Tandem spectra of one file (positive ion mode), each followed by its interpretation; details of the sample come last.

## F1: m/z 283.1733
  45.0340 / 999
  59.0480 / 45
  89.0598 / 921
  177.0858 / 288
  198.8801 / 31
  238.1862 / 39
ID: C12H26O7, seen as [M+H]+; assigned to Hexaethylene glycol, OCCOCCOCCOCCOCCOCCO. Class: Organooxygen compounds.
Assigned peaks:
  89.0598 C4H9O2+ from *CCOCCO
  59.0480 C3H7O+
  45.0340 C2H5O+
Ranked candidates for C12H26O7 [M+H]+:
  Hexaethylene glycol, OCCOCCOCCOCCOCCOCCO (96%)
  something else (4%)

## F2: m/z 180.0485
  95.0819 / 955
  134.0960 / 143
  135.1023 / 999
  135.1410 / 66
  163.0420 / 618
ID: No confident match or formula.

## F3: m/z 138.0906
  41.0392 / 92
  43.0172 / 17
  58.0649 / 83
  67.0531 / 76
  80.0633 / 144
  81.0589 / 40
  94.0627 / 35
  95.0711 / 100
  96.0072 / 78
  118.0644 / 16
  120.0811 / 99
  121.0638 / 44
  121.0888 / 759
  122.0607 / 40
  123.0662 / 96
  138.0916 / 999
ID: Composition C8H12NO+; not identified further.
Assigned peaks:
  138.0916 C8H12NO+ (precursor)
  122.0607 C7H8NO+ (loss of CH4)
  121.0638 C8H9O+ (loss of NH3)
  120.0811 C8H10N+ (loss of H2O)
  67.0531 C5H7+ (loss of C3H5NO)
  58.0649 C3H8N+ (loss of C5H4O)
  41.0392 C3H5+ (loss of C5H7NO)

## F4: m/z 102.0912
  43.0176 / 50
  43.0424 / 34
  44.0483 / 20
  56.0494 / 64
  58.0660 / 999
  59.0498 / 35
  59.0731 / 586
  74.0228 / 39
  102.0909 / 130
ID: C5H12NO, seen as [M]+; assigned to Glycine betaine aldehyde, C[N+](C)(C)CC=O.
Assigned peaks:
  102.0909 C5H12NO+ (precursor)
  58.0660 C3H8N+ dimethyliminium
  56.0494 C3H6N+ (loss of C2H6O)
  43.0176 C2H3O+ (loss of C3H9N)
Ranked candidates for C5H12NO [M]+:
  Glycine betaine aldehyde, C[N+](C)(C)CC=O (92%)
  something else (8%)

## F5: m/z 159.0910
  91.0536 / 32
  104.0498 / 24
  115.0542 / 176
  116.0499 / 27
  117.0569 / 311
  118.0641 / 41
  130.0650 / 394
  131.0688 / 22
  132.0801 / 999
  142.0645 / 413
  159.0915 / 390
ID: Likely formula C10H10N2 ([M+H]+, ion C10H11N2+).
Assigned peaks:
  159.0915 C10H11N2+ (precursor)
  142.0645 C10H8N+ (loss of NH3)
  132.0801 C9H10N+ (loss of HCN)
  130.0650 C9H8N+ (loss of CH3N)
  118.0641 C8H8N+ (loss of C2H3N)
  115.0542 C9H7+ (loss of CH4N2)
Ranked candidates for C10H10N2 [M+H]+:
  1,2,3,4-tetrahydropyrrolo[2,3-b]indole, c1ccc2c3c([nH]c2c1)NCC3 (15%)
  something else (85%)

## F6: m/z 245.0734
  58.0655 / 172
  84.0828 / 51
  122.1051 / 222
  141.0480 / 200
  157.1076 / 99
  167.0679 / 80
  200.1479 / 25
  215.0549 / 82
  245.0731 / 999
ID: Unknown.

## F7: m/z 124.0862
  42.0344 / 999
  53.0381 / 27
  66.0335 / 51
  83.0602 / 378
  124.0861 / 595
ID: Composition C6H10N3+; not identified further.
Assigned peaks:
  124.0861 C6H10N3+ (precursor)
  83.0602 C4H7N2+ (loss of C2H3N)
  66.0335 C4H4N+ (loss of C2H6N2)
  42.0344 C2H4N+ (loss of C4H6N2)

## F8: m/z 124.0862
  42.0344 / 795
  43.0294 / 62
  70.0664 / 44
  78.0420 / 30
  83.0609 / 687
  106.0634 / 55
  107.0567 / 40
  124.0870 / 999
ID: Composition C6H10N3+; not identified further.
Assigned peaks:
  124.0870 C6H10N3+ (precursor)
  83.0609 C4H7N2+ (loss of C2H3N)
  70.0664 C4H8N+ (loss of C2H2N2)
  42.0344 C2H4N+ (loss of C4H6N2)

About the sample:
Organism: Homo sapiens
Instrument: 6545 Q-TOF LC/MS
Dataset: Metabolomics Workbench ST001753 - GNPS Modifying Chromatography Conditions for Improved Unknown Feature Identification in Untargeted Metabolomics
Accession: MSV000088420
